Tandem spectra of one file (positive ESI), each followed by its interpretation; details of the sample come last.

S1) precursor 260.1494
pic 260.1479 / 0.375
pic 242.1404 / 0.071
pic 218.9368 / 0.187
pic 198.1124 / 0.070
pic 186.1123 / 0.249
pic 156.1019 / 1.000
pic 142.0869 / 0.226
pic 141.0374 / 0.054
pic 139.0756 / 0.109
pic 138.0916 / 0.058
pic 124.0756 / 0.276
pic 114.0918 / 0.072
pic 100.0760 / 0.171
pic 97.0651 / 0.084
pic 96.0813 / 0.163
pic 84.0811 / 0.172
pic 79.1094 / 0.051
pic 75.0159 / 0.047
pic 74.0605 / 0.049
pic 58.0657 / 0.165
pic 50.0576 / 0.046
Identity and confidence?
Likely formula C12H21NO5 ([M+H]+, ion C12H22NO5+). tR 1.3 min.
Assigned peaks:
  m/z 260.1479 precursor
  m/z 198.1124 C10H16NO3+ (C2H6O2 lost)
  m/z 186.1123 C9H16NO3+ (C3H6O2 lost)
  m/z 156.1019 C8H14NO2+ (C4H8O3 lost)
  m/z 142.0869 C7H12NO2+ (C5H10O3 lost)
  m/z 139.0756 C8H11O2+ (C4H11NO3 lost)
  m/z 138.0916 C8H12NO+ (C4H10O4 lost)
  m/z 124.0756 C7H10NO+ (C5H12O4 lost)
  m/z 114.0918 C6H12NO+ (C6H10O4 lost)
  m/z 100.0760 C5H10NO+ (C7H12O4 lost)
  m/z 97.0651 C6H9O+ (C6H13NO4 lost)
  m/z 96.0813 C6H10N+ (C6H12O5 lost)
  m/z 84.0811 C5H10N+ (C7H12O5 lost)
  m/z 74.0605 C3H8NO+ (C9H14O4 lost)
  m/z 58.0657 C3H8N+

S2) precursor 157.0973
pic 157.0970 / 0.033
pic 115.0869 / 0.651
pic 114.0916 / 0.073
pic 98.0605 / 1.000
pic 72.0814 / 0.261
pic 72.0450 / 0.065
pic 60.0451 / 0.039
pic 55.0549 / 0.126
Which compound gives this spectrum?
The ion is C7H13N2O2+. tR 1.3 min.
Assigned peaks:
  m/z 157.0970 precursor
  m/z 115.0869 C5H11N2O+ (C2H2O lost)
  m/z 114.0916 C6H12NO+ (HNCO lost)
  m/z 98.0605 C5H8NO+ (C2H5NO lost)
  m/z 72.0814 C4H10N+ (C3H3NO2 lost)
  m/z 72.0450 C3H6NO+ (C4H7NO lost)
  m/z 55.0549 C4H7+ (C3H6N2O2 lost)

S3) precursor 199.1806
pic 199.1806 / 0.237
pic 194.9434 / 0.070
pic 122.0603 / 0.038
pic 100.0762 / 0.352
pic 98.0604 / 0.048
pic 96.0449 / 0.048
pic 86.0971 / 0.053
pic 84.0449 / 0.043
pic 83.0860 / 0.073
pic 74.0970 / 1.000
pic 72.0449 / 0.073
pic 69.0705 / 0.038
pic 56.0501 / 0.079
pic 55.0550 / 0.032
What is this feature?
The ion is C11H23N2O+. Class: Organic carbonic acids and derivatives. tR 1.3 min.
Assigned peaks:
  m/z 199.1806 precursor
  m/z 100.0762 C5H10NO+ (C6H13N lost)
  m/z 98.0604 C5H8NO+ (C6H15N lost)
  m/z 96.0449 C5H6NO+ (C6H17N lost)
  m/z 86.0971 C5H12N+ (C6H11NO lost)
  m/z 84.0449 C4H6NO+ (C7H17N lost)
  m/z 83.0860 C6H11+ (C5H12N2O lost)
  m/z 74.0970 C4H12N+ (C7H11NO lost)
  m/z 72.0449 C3H6NO+ (C8H17N lost)
  m/z 56.0501 C3H6N+ (C8H17NO lost)

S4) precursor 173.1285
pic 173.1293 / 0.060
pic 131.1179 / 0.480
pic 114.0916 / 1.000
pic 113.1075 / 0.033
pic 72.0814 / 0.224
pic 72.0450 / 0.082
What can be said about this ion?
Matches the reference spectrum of N-(4-acetamidobutyl)acetamide. Formula C8H16N2O2, ion [M+H]+, structure CC(=O)NCCCCNC(C)=O. Class: Organic acids and derivatives > Carboxylic acids and derivatives. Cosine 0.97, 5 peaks. tR 1.4 min.
Assigned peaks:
  m/z 173.1293 precursor
  m/z 131.1179 C6H15N2O+ (C2H2O lost)
  m/z 114.0916 C6H12NO+ (*CCCCNC(C)=O)
  m/z 113.1075 C6H13N2+ (C2H4O2 lost)
  m/z 72.0814 C4H10N+ (C4H7NO2 lost)
  m/z 72.0450 C3H6NO+ (C5H11NO lost)

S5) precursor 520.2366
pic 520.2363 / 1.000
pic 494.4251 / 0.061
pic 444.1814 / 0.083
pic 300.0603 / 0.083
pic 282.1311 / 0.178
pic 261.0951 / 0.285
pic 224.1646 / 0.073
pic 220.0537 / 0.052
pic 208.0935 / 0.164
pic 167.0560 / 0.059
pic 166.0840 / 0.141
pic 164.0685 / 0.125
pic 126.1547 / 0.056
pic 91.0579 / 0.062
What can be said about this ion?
No confident match or formula. tR 1.4 min.

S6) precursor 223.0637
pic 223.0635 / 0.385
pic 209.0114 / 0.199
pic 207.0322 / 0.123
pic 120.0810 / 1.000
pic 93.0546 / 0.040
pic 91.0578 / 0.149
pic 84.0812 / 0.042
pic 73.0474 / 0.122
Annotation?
Unassigned. tR 1.4 min.

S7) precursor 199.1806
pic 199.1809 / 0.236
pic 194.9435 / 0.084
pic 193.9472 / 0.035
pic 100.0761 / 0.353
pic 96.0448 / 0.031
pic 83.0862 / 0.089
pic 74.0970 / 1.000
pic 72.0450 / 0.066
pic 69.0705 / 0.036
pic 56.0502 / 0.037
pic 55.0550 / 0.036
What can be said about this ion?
Likely formula C11H22N2O ([M+H]+, ion C11H23N2O+). Class: Organic carbonic acids and derivatives. tR 1.4 min.
Assigned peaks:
  m/z 199.1809 precursor
  m/z 100.0761 C5H10NO+ (C6H13N lost)
  m/z 83.0862 C6H11+ (C5H12N2O lost)
  m/z 74.0970 C4H12N+ (C7H11NO lost)
  m/z 72.0450 C3H6NO+ (C8H17N lost)
Structure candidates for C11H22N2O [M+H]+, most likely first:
  3-cyclohexyl-1,1-diethylurea, CCN(CC)C(=O)NC1CCCCC1 20%
  other 80%

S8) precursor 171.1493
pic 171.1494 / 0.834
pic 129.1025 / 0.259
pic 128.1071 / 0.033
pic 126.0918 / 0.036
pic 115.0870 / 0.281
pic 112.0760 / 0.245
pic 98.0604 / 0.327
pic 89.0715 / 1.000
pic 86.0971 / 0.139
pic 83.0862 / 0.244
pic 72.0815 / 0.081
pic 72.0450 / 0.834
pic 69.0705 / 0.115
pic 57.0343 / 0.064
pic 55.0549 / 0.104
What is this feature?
Likely formula C9H18N2O ([M+H]+, ion C9H19N2O+). tR 1.6 min.
Assigned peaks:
  m/z 171.1494 precursor
  m/z 129.1025 C6H13N2O+ (C3H6 lost)
  m/z 115.0870 C5H11N2O+ (C4H8 lost)
  m/z 112.0760 C6H10NO+ (C3H9N lost)
  m/z 98.0604 C5H8NO+ (C4H11N lost)
  m/z 89.0715 C3H9N2O+ (C6H10 lost)
  m/z 86.0971 C5H12N+ (C4H7NO lost)
  m/z 83.0862 C6H11+ (C3H8N2O lost)
  m/z 72.0815 C4H10N+ (C5H9NO lost)
  m/z 72.0450 C3H6NO+ (C6H13N lost)
  m/z 69.0705 C5H9+ (C4H10N2O lost)
  m/z 57.0343 C3H5O+ (C6H14N2 lost)
  m/z 55.0549 C4H7+ (C5H12N2O lost)
Structure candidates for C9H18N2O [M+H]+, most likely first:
  3-Cyclohexyl-1,1-dimethylurea, CN(C)C(=O)NC1CCCCC1 27%
  N-(4-aminobutyl)-3-methylbut-2-enamide, CC(C)=CC(=O)NCCCCN 7%
  other 66%

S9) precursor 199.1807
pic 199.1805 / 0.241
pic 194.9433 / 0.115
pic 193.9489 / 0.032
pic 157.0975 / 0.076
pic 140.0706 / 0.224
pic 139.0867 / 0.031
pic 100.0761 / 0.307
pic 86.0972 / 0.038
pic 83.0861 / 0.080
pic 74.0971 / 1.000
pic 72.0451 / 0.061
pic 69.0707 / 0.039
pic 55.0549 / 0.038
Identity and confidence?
Likely formula C11H22N2O ([M+H]+, ion C11H23N2O+). tR 1.6 min.
Assigned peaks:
  m/z 199.1805 precursor
  m/z 100.0761 C5H10NO+ (C6H13N lost)
  m/z 83.0861 C6H11+ (C5H12N2O lost)
  m/z 74.0971 C4H12N+ (C7H11NO lost)
  m/z 72.0451 C3H6NO+ (C8H17N lost)
Structure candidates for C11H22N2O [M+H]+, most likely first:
  3-cyclohexyl-1,1-diethylurea, CCN(CC)C(=O)NC1CCCCC1 20%
  other 80%

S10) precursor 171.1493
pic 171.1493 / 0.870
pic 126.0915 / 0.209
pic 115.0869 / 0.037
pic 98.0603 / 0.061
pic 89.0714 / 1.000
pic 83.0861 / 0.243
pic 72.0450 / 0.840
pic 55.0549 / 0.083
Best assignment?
Likely formula C9H18N2O ([M+H]+, ion C9H19N2O+). tR 1.7 min.
Assigned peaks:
  m/z 171.1493 precursor
  m/z 126.0915 C7H12NO+ (C2H7N lost)
  m/z 98.0603 C5H8NO+ (C4H11N lost)
  m/z 89.0714 C3H9N2O+ (C6H10 lost)
  m/z 83.0861 C6H11+ (C3H8N2O lost)
  m/z 72.0450 C3H6NO+ (C6H13N lost)
  m/z 55.0549 C4H7+ (C5H12N2O lost)
Structure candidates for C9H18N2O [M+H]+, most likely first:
  3-Cyclohexyl-1,1-dimethylurea, CN(C)C(=O)NC1CCCCC1 37%
  other 63%

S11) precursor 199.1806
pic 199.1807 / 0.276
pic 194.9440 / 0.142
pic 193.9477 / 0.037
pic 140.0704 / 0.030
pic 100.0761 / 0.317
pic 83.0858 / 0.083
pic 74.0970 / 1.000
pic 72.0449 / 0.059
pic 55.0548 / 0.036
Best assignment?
Likely formula C11H22N2O ([M+H]+, ion C11H23N2O+). Class: Organic carbonic acids and derivatives. tR 1.7 min.
Assigned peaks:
  m/z 199.1807 precursor
  m/z 100.0761 C5H10NO+ (C6H13N lost)
  m/z 83.0858 C6H11+ (C5H12N2O lost)
  m/z 74.0970 C4H12N+ (C7H11NO lost)
  m/z 72.0449 C3H6NO+ (C8H17N lost)
Structure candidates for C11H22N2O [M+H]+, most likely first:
  3-cyclohexyl-1,1-diethylurea, CCN(CC)C(=O)NC1CCCCC1 20%
  other 80%

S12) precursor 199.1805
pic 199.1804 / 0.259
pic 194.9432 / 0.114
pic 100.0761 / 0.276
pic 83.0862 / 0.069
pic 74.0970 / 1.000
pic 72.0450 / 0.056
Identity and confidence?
Likely formula C11H22N2O ([M+H]+, ion C11H23N2O+). tR 1.8 min.
Assigned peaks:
  m/z 199.1804 precursor
  m/z 100.0761 C5H10NO+ (C6H13N lost)
  m/z 83.0862 C6H11+ (C5H12N2O lost)
  m/z 74.0970 C4H12N+ (C7H11NO lost)
  m/z 72.0450 C3H6NO+ (C8H17N lost)
Structure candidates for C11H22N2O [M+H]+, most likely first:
  3-cyclohexyl-1,1-diethylurea, CCN(CC)C(=O)NC1CCCCC1 20%
  other 80%

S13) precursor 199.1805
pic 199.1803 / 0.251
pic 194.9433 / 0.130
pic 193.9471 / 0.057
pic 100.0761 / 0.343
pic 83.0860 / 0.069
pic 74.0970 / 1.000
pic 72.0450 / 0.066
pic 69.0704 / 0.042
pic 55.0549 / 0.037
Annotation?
Likely formula C11H22N2O ([M+H]+, ion C11H23N2O+). Class: Organic carbonic acids and derivatives. tR 1.9 min.
Assigned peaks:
  m/z 199.1803 precursor
  m/z 100.0761 C5H10NO+ (C6H13N lost)
  m/z 83.0860 C6H11+ (C5H12N2O lost)
  m/z 74.0970 C4H12N+ (C7H11NO lost)
  m/z 72.0450 C3H6NO+ (C8H17N lost)
  m/z 69.0704 C5H9+ (C6H14N2O lost)
Structure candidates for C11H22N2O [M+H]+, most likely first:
  3-cyclohexyl-1,1-diethylurea, CCN(CC)C(=O)NC1CCCCC1 20%
  other 80%

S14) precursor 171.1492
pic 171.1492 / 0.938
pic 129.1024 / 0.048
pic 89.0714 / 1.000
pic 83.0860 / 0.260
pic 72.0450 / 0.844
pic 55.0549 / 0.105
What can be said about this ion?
Likely formula C9H18N2O ([M+H]+, ion C9H19N2O+). tR 1.9 min.
Assigned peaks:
  m/z 171.1492 precursor
  m/z 129.1024 C6H13N2O+ (C3H6 lost)
  m/z 89.0714 C3H9N2O+ (C6H10 lost)
  m/z 83.0860 C6H11+ (C3H8N2O lost)
  m/z 72.0450 C3H6NO+ (C6H13N lost)
  m/z 55.0549 C4H7+ (C5H12N2O lost)
Structure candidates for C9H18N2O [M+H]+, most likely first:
  3-Cyclohexyl-1,1-dimethylurea, CN(C)C(=O)NC1CCCCC1 28%
  other 72%

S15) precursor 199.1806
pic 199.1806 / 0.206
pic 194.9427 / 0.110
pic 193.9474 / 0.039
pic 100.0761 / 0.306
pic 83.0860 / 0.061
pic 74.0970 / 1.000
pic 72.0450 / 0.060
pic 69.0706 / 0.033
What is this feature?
Likely formula C11H22N2O ([M+H]+, ion C11H23N2O+). Class: Organic carbonic acids and derivatives. tR 2.0 min.
Assigned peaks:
  m/z 199.1806 precursor
  m/z 100.0761 C5H10NO+ (C6H13N lost)
  m/z 83.0860 C6H11+ (C5H12N2O lost)
  m/z 74.0970 C4H12N+ (C7H11NO lost)
  m/z 72.0450 C3H6NO+ (C8H17N lost)
Structure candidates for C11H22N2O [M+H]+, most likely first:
  3-cyclohexyl-1,1-diethylurea, CCN(CC)C(=O)NC1CCCCC1 20%
  other 80%

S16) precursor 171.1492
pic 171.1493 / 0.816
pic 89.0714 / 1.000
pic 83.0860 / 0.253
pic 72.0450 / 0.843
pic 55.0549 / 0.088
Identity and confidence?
Likely formula C9H18N2O ([M+H]+, ion C9H19N2O+). tR 2.0 min.
Assigned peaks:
  m/z 171.1493 precursor
  m/z 89.0714 C3H9N2O+ (C6H10 lost)
  m/z 83.0860 C6H11+ (C3H8N2O lost)
  m/z 72.0450 C3H6NO+ (C6H13N lost)
  m/z 55.0549 C4H7+ (C5H12N2O lost)
Structure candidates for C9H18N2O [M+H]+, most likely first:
  3-Cyclohexyl-1,1-dimethylurea, CN(C)C(=O)NC1CCCCC1 28%
  other 72%

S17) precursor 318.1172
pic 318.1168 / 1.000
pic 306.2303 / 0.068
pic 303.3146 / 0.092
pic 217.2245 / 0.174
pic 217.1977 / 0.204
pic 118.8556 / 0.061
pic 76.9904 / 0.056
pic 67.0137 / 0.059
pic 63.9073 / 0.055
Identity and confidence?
Not annotated. tR 2.0 min.

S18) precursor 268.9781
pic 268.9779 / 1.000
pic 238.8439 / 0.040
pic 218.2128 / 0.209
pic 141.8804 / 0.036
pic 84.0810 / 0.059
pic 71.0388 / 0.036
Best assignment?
No confident match or formula. tR 2.1 min.

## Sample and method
Source: Synechococcus elongatus PCC 7942
Acquired on: Q Exactive HF
Run details: material: culture supernatant; extract: solid phase extraction; setting: shaking flask culture
Project: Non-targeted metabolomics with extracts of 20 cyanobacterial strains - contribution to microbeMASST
Keywords: Cyanobacteria, Non-targeted metabolomics
